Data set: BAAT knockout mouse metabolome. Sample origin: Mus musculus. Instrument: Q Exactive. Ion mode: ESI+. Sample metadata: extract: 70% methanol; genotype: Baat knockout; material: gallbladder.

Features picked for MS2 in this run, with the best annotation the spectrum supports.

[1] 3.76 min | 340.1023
73.028	9	C3H5O2+
85.028	15	C4H5O2+
88.867	3
91.064	7
113.023	7	C5H5O3+
131.034	3
141.018	4
147.113	3
164.070	100	C9H10NO2+ (C6H8O6 lost)
340.102	14	precursor
ID: The ion is C15H18NO8+. Class: Organooxygen compounds. Estimated probability 1.00.

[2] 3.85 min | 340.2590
55.054	3
69.070	24	C5H9+
71.086	2
73.065	2
79.054	11	C6H7+
91.067	2
96.081	72	C6H10N+
97.065	4	C6H9O+
113.107	30	C6H13N2+
114.091	80	C6H12NO+
115.075	2
208.180	1
209.165	55	C12H21N2O+ (C6H13NO2 lost)
226.191	6	C12H24N3O+ (C6H10O2 lost)
227.175	20	C12H23N2O2+ (C6H11NO lost)
228.159	2
322.248	65	C18H32N3O2+ (H2O lost)
340.259	100	precursor
ID: The ion is C18H34N3O3+. Class: Lactams. Estimated probability 0.99.

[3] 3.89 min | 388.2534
87.009	4
87.044	5	C4H7O2+
89.060	100	C4H9O2+
91.064	5
106.969	4
107.070	5	C4H11O3+
133.086	64	C6H13O3+
177.112	35	C8H17O4+
371.227	57	C16H35O9+ (NH3 lost)
ID: [M+NH4]+ of C16H34O9: Octaethylene glycol, OCCOCCOCCOCCOCCOCCOCCOCCO. Class: Organooxygen compounds. Estimated probability 0.91.
Ranked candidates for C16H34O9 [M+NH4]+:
Octaethylene glycol, OCCOCCOCCOCCOCCOCCOCCOCCO 91%
not listed 9%

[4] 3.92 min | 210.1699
57.034	7	C3H5O+ (C6H19NO3 lost)
59.049	100	C3H7O+ (C6H17NO3 lost)
68.020	4
87.044	7	C4H7O2+ (C5H17NO2 lost)
117.091	26	C6H13O2+ (C3H11NO2 lost)
193.143	13	C9H21O4+ (NH3 lost)
ID: C9H24NO4+; most likely C9H20O4 as [M+NH4]+. No structure assigned. Class: Organooxygen compounds. Estimated probability 0.98.
Ranked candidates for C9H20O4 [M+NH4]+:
1-[2-(2-hydroxypropoxy)propoxy]propan-2-ol, CC(O)COCC(C)OCC(C)O 14%
3-[3-(3-hydroxypropoxy)propoxy]propan-1-ol, OCCCOCCCOCCCO 12%
2-[2-(2-hydroxypropoxy)propoxy]propan-1-ol, CC(O)COC(C)COC(C)CO 7%
not listed 67%

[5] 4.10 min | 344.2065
57.034	4
60.081	24	C3H10N+
67.054	7	C5H7+
85.028	100	C4H5O2+
91.054	9	C7H7+
91.065	7
93.070	7	C7H9+
95.085	53	C7H11+
109.101	10	C8H13+
119.085	23	C9H11+
137.096	18	C9H13O+
144.102	5	C7H14NO2+
147.080	11	C10H11O+ (C7H19NO5 lost)
165.090	12	C10H13O2+ (C7H17NO4 lost)
239.127	13	C13H19O4+ (C4H11NO2 lost)
267.121	4
285.133	9	C14H21O6+ (C3H9N lost)
344.206	91	precursor
ID: Lipid: CAR 10:2;O2 (C17H29NO6, [M+H]+).

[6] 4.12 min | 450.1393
59.030	3
73.028	5	C3H5O2+
85.028	7	C4H5O2+
95.049	11	C6H7O+
107.049	7	C7H7O+
113.023	5	C5H5O3+
123.044	37	C7H7O2+
135.044	4
137.023	4	C7H5O3+
141.018	6	C6H5O4+
163.039	22	C9H7O3+
181.206	3
205.113	4
207.971	4
256.128	3
257.080	100	C15H13O4+ (C6H11NO6 lost)
276.833	4
435.722	4
ID: C21H24NO10+; most likely C21H20O10 as [M+NH4]+. No structure assigned. Class: Isoflavonoids. Estimated probability 0.99.
Ranked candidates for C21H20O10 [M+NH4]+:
O=C1c2ccc(O)cc2OCC1c1ccc(OC2OC(C(=O)O)C(O)C(O)C2O)cc1 (in silico) 18%
Dihydrodaidzein 7-O-glucuronide, O=C1c2ccc(OC3OC(C(=O)O)C(O)C(O)C3O)cc2OCC1c1ccc(O)cc1 11%
not listed 71%

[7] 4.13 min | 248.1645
53.904	3
55.054	5	C4H7+ (C11H15NO2 lost)
91.054	8	C7H7+ (C8H15NO2 lost)
91.063	11
91.068	9
100.112	35	C6H14N+ (C9H8O2 lost)
121.065	9	C8H9O+ (C7H13NO lost)
123.866	5
149.060	100	C9H9O2+ (C6H13N lost)
191.834	6
248.164	50	precursor
ID: C15H22NO2+; most likely C15H21NO2 as [M+H]+. No structure assigned. Class: Organooxygen compounds. Estimated probability 0.93.

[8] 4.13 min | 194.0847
58.065	11	C3H8N+ (C4H8O3S lost)
59.049	5	C3H7O+ (C4H9NO2S lost)
72.044	100	C3H6NO+ (C4H10O2S lost)
88.021	27	C3H6NS+ (C4H10O3 lost)
89.060	10	C4H9O2+ (C3H7NOS lost)
91.063	7
91.068	6
106.032	31	C3H8NOS+ (C4H8O2 lost)
107.049	10	C7H7O+ (H9NO2S lost)
110.936	3
132.048	100	C5H10NOS+ (C2H6O2 lost)
135.044	52
149.059	5
ID: C7H16NO3S+; most likely C7H15NO3S as [M+H]+. No structure assigned. Estimated probability 0.94.
Ranked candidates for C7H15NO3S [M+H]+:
CN(C)C(=S)OCCOCCO (in silico) 10%
CC(OCCO)SC(=O)N(C)C (in silico) 3%
not listed 87%

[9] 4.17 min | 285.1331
55.054	10	C4H7+
57.034	11	C3H5O+
61.029	9	C2H5O2+
69.033	100	C4H5O+
71.049	6	C4H7O+
83.049	34	C5H7O+
85.028	27	C4H5O2+
87.044	10	C4H7O2+ (C10H14O4 lost)
91.054	6	C7H7+ (C7H14O6 lost)
93.070	30	C7H9+ (C7H12O6 lost)
99.044	7	C5H7O2+ (C9H14O4 lost)
103.039	9	C4H7O3+ (C10H14O3 lost)
105.070	6	C8H9+ (C6H12O6 lost)
111.044	25	C6H7O2+ (C8H14O4 lost)
121.065	41	C8H9O+ (C6H12O5 lost)
129.055	43	C6H9O3+ (C8H12O3 lost)
147.065	18	C6H11O4+ (C8H10O2 lost)
165.076	14	C6H13O5+ (C8H8O lost)
ID: C14H21O6+; most likely C14H20O6 as [M+H]+. No structure assigned. Estimated probability 0.99.
Ranked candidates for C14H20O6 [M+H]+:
Cc1ccc(C2OCC(O)C(C(O)C(O)CO)O2)cc1 11%
Cc1ccc(C2OC(CO)C(O)C(C(O)CO)O2)cc1 9%
OCC(O)C1OCc2ccccc2COC1C(O)CO 6%
not listed 74%

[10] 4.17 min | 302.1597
55.018	6	C3H3O+
55.055	10	C4H7+
57.034	14	C3H5O+
61.029	10	C2H5O2+
69.033	100	C4H5O+
71.049	8	C4H7O+
83.049	41	C5H7O+
85.028	30	C4H5O2+
87.044	13	C4H7O2+
93.070	31	C7H9+
99.044	7	C5H7O2+
103.039	9	C4H7O3+ (C10H17NO3 lost)
105.070	7	C8H9+ (C6H15NO6 lost)
111.044	31	C6H7O2+ (C8H17NO4 lost)
121.065	56	C8H9O+ (C6H15NO5 lost)
129.054	57	C6H9O3+ (C8H15NO3 lost)
147.065	34	C6H11O4+ (C8H13NO2 lost)
165.076	66	C6H13O5+ (C8H11NO lost)
ID: C14H24NO6+; most likely C14H20O6 as [M+NH4]+. No structure assigned. Estimated probability 0.99.
Ranked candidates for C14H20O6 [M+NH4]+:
Cc1ccc(C2OC(CO)C(O)C(C(O)CO)O2)cc1 17%
Cc1ccc(C2OCC(O)C(C(O)C(O)CO)O2)cc1 12%
not listed 71%

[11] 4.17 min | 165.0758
55.018	5	C3H3O+ (C3H10O4 lost)
55.054	12	C4H7+ (C2H6O5 lost)
57.034	17	C3H5O+ (C3H8O4 lost)
61.029	9	C2H5O2+ (C4H8O3 lost)
69.033	100	C4H5O+ (C2H8O4 lost)
71.049	7	C4H7O+ (C2H6O4 lost)
73.028	4	C3H5O2+ (C3H8O3 lost)
83.049	36	C5H7O+ (CH6O4 lost)
85.028	37	C4H5O2+ (C2H8O3 lost)
87.044	6	C4H7O2+ (C2H6O3 lost)
91.063	5
99.044	7	C5H7O2+ (CH6O3 lost)
103.039	10	C4H7O3+ (C2H6O2 lost)
111.044	17	C6H7O2+ (3 H2O lost)
120.081	6
123.055	5
129.054	15	C6H9O3+ (2 H2O lost)
147.065	6	C6H11O4+ (H2O lost)
ID: The ion is C6H13O5+. Class: Organooxygen compounds. Estimated probability 1.00.

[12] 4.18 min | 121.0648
62.985	4
62.989	5
65.975	5
91.054	35	C7H7+ (CH2O lost)
91.066	16
93.070	100	C7H9+ (CO lost)
95.049	14	C6H7O+ (C2H2 lost)
101.004	5
113.092	5
121.065	25	precursor
ID: The ion is C8H9O+. Class: Benzene and substituted derivatives. Estimated probability 1.00.

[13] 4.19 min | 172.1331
55.054	11	C4H7+ (C5H11NO2 lost)
58.065	42
59.049	6	C3H7O+ (C6H11NO lost)
67.054	87	C5H7+ (C4H11NO2 lost)
71.930	8
81.070	12	C6H9+ (C3H9NO2 lost)
83.086	9	C6H11+ (C3H7NO2 lost)
89.940	14
95.086	6	C7H11+ (C2H7NO2 lost)
101.107	12
107.951	11
109.101	100	C8H13+ (CH5NO2 lost)
119.086	6	C9H11+ (2 H2O + NH3 lost)
125.961	16
130.966	11
137.097	6	C9H13O+ (H2O + NH3 lost)
148.977	45
155.107	7	C9H15O2+ (NH3 lost)
ID: The ion is C9H18NO2+. Estimated probability 1.00.

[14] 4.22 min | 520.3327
87.044	7	C4H7O2+
89.060	100	C4H9O2+
91.063	21
91.069	10
133.086	68	C6H13O3+
177.111	26	C8H17O4+
221.138	7	C10H21O5+
236.045	4
388.449	5
395.275	5
503.307	26	C22H47O12+ (NH3 lost)
513.410	5
ID: The ion is C22H50NO12+. Class: Organooxygen compounds. Estimated probability 0.98.

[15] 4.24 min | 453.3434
55.054	17	C4H7+
82.065	4
83.085	18	C6H11+
100.076	3
100.112	100	C6H14N+
110.060	5	C6H8NO+
111.044	7	C6H7O2+
114.091	3
117.139	3
128.070	7	C6H10NO2+
139.087	6	C7H11N2O+
182.154	28	C11H20NO+
209.165	24	C12H21N2O+
210.148	22	C12H20NO2+
226.191	9	C12H24N3O+
326.280	7	C18H36N3O2+ (C6H9NO2 lost)
435.333	18	C24H43N4O3+ (H2O lost)
453.343	76	precursor
ID: The ion is C24H45N4O4+. Class: Lactams. Estimated probability 0.99.

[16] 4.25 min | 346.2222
54.005	5
56.046	7
60.081	13	C3H10N+
61.959	5
69.070	7	C5H9+
81.070	6	C6H9+
85.028	100	C4H5O2+
90.069	6
91.064	7
139.111	13	C9H15O+
155.813	8
203.128	10	C10H19O4+ (C7H13NO2 lost)
225.969	8
241.144	16	C13H21O4+ (C4H11NO2 lost)
293.205	7
346.222	61	precursor
ID: Fragments are those of a acylcarnitine. Mass fits CAR 10:1;O2, C17H31NO6, as [M+H]+.

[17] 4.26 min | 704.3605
70.065	100	C4H8N+
73.019	5
86.096	29	C5H12N+
91.064	19
130.920	6
141.102	49	C7H13N2O+
157.134	9	C8H17N2O+
169.097	63	C8H13N2O2+
282.180	14	C14H24N3O3+
353.219	13	C17H29N4O4+
355.193	6
465.372	7
494.531	7
539.282	9	C24H39N6O8+ (C9H11NO2 lost)
704.363	22	precursor
ID: C33H50N7O10+; most likely C33H49N7O10 as [M+H]+. No structure assigned. Estimated probability 0.97.
Ranked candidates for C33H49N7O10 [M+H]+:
CCC(C)C(NC(=O)C(C)NC(=O)C1CCCN1)C(=O)NC(C)C(=O)NC(C)C(=O)NC(CC(=O)O)C(=O)NC(Cc1ccccc1)C(=O)O (in silico) 8%
CC(C)CC(NC(=O)C(C)NC(=O)C1CCCN1)C(=O)NC(C)C(=O)NC(C)C(=O)NC(CC(=O)O)C(=O)NC(Cc1ccccc1)C(=O)O (in silico) 5%
not listed 87%

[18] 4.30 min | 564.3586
55.039	3
75.992	3
86.112	3
87.044	6	C4H7O2+
89.060	100	C4H9O2+
102.875	4
104.909	4
133.086	58	C6H13O3+
177.112	28	C8H17O4+
318.045	4
428.352	5
547.333	9	C24H51O13+ (NH3 lost)
ID: Tentative: dodecaethylene glycol (C24H50O13, [M+NH4]+), OCCOCCOCCOCCOCCOCCOCCOCCOCCOCCOCCOCCO, or a close isomer.

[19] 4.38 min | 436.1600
71.013	4
73.028	6	C3H5O2+
85.028	18	C4H5O2+
95.013	8	C5H3O2+
105.070	10	C8H9+
107.049	60	C7H7O+
113.023	7	C5H5O3+
123.044	85	C7H7O2+
131.034	6	C5H7O4+
133.065	53	C9H9O+
141.018	15	C6H5O4+
147.044	10	C9H7O2+
159.029	7	C6H7O5+
165.055	4	C9H9O3+
243.101	100	C15H15O3+ (C6H11NO6 lost)
267.101	5	C17H15O3+ (C4H11NO6 lost)
308.105	11	C19H16O4+•
383.111	9	C21H19O7+ (2 H2O + NH3 lost)
ID: C21H26NO9+; most likely C21H22O9 as [M+NH4]+. No structure assigned. Class: Isoflavonoids. Estimated probability 0.99.
Ranked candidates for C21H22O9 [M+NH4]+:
Equol 7-O-glucuronide, O=C(O)C1OC(Oc2ccc3c(c2)OCC(c2ccc(O)cc2)C3)C(O)C(O)C1O 27%
Equol 4'-O-glucuronide, O=C(O)C1OC(Oc2ccc(C3COc4cc(O)ccc4C3)cc2)C(O)C(O)C1O 9%
not listed 64%

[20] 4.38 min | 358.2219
60.081	20	C3H10N+
70.061	5
81.070	12	C6H9+
85.028	100	C4H5O2+
105.070	6	C8H9+
107.085	11	C8H11+
109.101	15	C8H13+
116.016	8
123.117	9	C9H15+
144.103	8	C7H14NO2+
151.112	20	C10H15O+
179.106	14	C11H15O2+ (C7H17NO4 lost)
204.113	5
281.135	6
358.222	61	precursor
ID: [M+H]+ of CAR 11:2;O2, C18H31NO6 (rule-based lipid annotation). The places of the oxygens and of any double bond are not determined.

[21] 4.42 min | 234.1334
55.054	7	C4H7+ (C6H13NO5 lost)
59.090	5
64.002	5
83.049	10	C5H7O+ (C5H13NO4 lost)
89.059	8	C4H9O2+ (C6H11NO3 lost)
91.067	20
101.060	9	C5H9O2+ (C5H11NO3 lost)
111.044	28	C6H7O2+ (C4H13NO3 lost)
129.055	6	C6H9O3+ (C4H11NO2 lost)
135.080	5	C9H11O+ (CH9NO4 lost)
155.070	35	C8H11O3+ (C2H9NO2 lost)
173.081	38	C8H13O4+ (C2H7NO lost)
199.098	6
217.107	100	C10H17O5+ (NH3 lost)
219.806	6
ID: The ion is C10H20NO5+. Estimated probability 1.00.

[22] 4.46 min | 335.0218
63.993	3
76.055	3
89.059	9
91.067	4
133.086	6
137.023	12	C7H5O3+ (C8H6O4S lost)
191.230	4
199.076	8	C13H11O2+ (C2O5S lost)
255.065	100	C15H11O4+ (SO3 lost)
335.022	19	precursor
ID: C15H11O7S+; most likely C15H10O7S as [M+H]+. No structure assigned. Estimated probability 0.96.
Ranked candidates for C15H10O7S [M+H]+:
[3-(4-hydroxyphenyl)-4-oxochromen-7-yl] hydrogen sulfate, O=c1c(-c2ccc(O)cc2)coc2cc(OS(=O)(=O)O)ccc12 19%
Daidzein 4'-sulfate, O=c1c(-c2ccc(OS(=O)(=O)O)cc2)coc2cc(O)ccc12 12%
not listed 69%

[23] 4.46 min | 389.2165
55.054	9	C4H7+
69.070	13	C5H9+
81.070	13	C6H9+
83.085	9	C6H11+
93.070	11	C7H9+
95.085	30	C7H11+
97.101	5	C7H13+
99.080	15	C6H11O+
107.085	33	C8H11+
109.101	8	C8H13+
111.080	7	C7H11O+
121.101	58	C9H13+
125.096	9	C8H13O+
135.117	12	C10H15+
137.132	6	C10H17+
177.164	100	C13H21+
195.174	18	C13H23O+ (C6H10O7 lost)
213.185	18	C13H25O2+ (C6H8O6 lost)
ID: C19H33O8+; most likely C19H32O8 as [M+H]+. No structure assigned. Estimated probability 0.86.

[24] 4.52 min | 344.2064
50.055	6
69.033	47	C4H5O+
83.049	13	C5H7O+
85.028	11	C4H5O2+
87.044	9	C4H7O2+
91.067	18
107.086	54	C8H11+
111.044	13	C6H7O2+
129.055	33	C6H9O3+
135.080	100	C9H11O+
147.065	22	C6H11O4+ (C11H19NO2 lost)
165.076	60	C6H13O5+ (C11H17NO lost)
238.023	7
299.148	19	C15H23O6+ (C2H7N lost)
ID: Best ion formula, uncertain: C17H30NO6+. Estimated probability 0.64.

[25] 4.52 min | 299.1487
55.054	14	C4H7+
57.034	14	C3H5O+
61.029	9	C2H5O2+
69.033	100	C4H5O+
71.049	6	C4H7O+
83.049	42	C5H7O+
85.028	31	C4H5O2+
87.044	7	C4H7O2+
91.054	12	C7H7+
91.066	28
103.039	10	C4H7O3+ (C11H16O3 lost)
105.070	9	C8H9+ (C7H14O6 lost)
107.085	96	C8H11+ (C7H12O6 lost)
111.044	27	C6H7O2+ (C9H16O4 lost)
129.055	42	C6H9O3+ (C9H14O3 lost)
135.080	88	C9H11O+ (C6H12O5 lost)
147.065	22	C6H11O4+ (C9H12O2 lost)
165.076	18	C6H13O5+ (C9H10O lost)
ID: C15H23O6+; most likely C15H22O6 as [M+H]+. No structure assigned. Estimated probability 0.98.
Ranked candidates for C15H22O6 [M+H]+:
Cc1ccc(C2OCC(O)C(C(O)C(O)CO)O2)cc1C 14%
Cc1ccc(C2OC(CO)C(O)C(C(O)CO)O2)cc1C 11%
Cc1ccc(C2OCC(O)C(C(O)C(O)CO)O2)c(C)c1 5%
not listed 70%

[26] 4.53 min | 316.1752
57.034	9	C3H5O+
69.033	67	C4H5O+
69.070	6	C5H9+
83.049	26	C5H7O+
85.028	17	C4H5O2+
87.044	9	C4H7O2+
91.066	8
107.086	62	C8H11+
111.044	17	C6H7O2+
119.085	7	C9H11+ (C6H15NO6 lost)
121.101	11	C9H13+ (C6H13NO6 lost)
129.054	34	C6H9O3+ (C9H17NO3 lost)
135.080	100	C9H11O+ (C6H15NO5 lost)
139.112	8	C9H15O+ (C6H11NO5 lost)
147.065	23	C6H11O4+ (C9H15NO2 lost)
165.076	56	C6H13O5+ (C9H13NO lost)
203.127	15	C10H19O4+ (C5H7NO2 lost)
259.190	6
ID: C15H26NO6+; most likely C15H22O6 as [M+NH4]+. No structure assigned. Estimated probability 0.97.

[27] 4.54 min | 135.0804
59.049	19	C3H7O+ (C6H4 lost)
90.948	7
91.054	22	C7H7+ (C2H4O lost)
107.060	10
107.085	100	C8H11+ (CO lost)
109.065	9	C7H9O+ (C2H2 lost)
129.051	8
135.080	13	precursor
ID: The ion is C9H11O+. Estimated probability 1.00.

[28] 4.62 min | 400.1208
59.909	3
91.068	9
109.028	6	C6H5O2+
121.029	5	C7H5O2+
141.070	19	C11H9+
152.062	5
153.000	12	C7H5O2S+
169.065	6	C12H9O+
181.065	5	C13H9O+
197.060	10	C13H9O2+
242.807	4
246.265	4
257.096	6	C19H13O+ (C2H9NO4S lost)
261.021	58	C13H9O4S+ (C8H13NO lost)
273.090	15	C19H13O2+ (C2H9NO3S lost)
274.097	5
355.063	100	C19H15O5S+ (C2H7N lost)
ID: Best ion formula, uncertain: C21H22NO5S+. Estimated probability 0.77.

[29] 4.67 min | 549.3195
95.086	15	C7H11+
108.012	8
126.022	100	C2H8NO3S+
145.102	9	C11H13+
157.102	14	C12H13+
197.133	8	C15H17+
199.149	9	C15H19+
208.064	17	C7H14NO4S+
209.134	13
211.148	16	C16H19+
225.163	10	C17H21+
317.227	8
335.237	41
353.248	10
460.251	51
478.262	53	C26H40NO5S+ (H9NO3 lost)
496.272	54	C26H42NO6S+ (2 H2O + NH3 lost)
514.283	12	C26H44NO7S+ (H2O + NH3 lost)
ID: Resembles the [M+NH4]+ spectrum of Taurocholic acid (CC(CCC(=O)NCCS(=O)(=O)O)C1CCC2C3C(O)CC4CC(O)CCC4(C)C3CC(O)C12C, m/z 533.3255); the precursor differs by +O. (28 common, 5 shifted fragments) Formula C26H45NO8S, [M+NH4]+. The scaffold is a hypothesis.
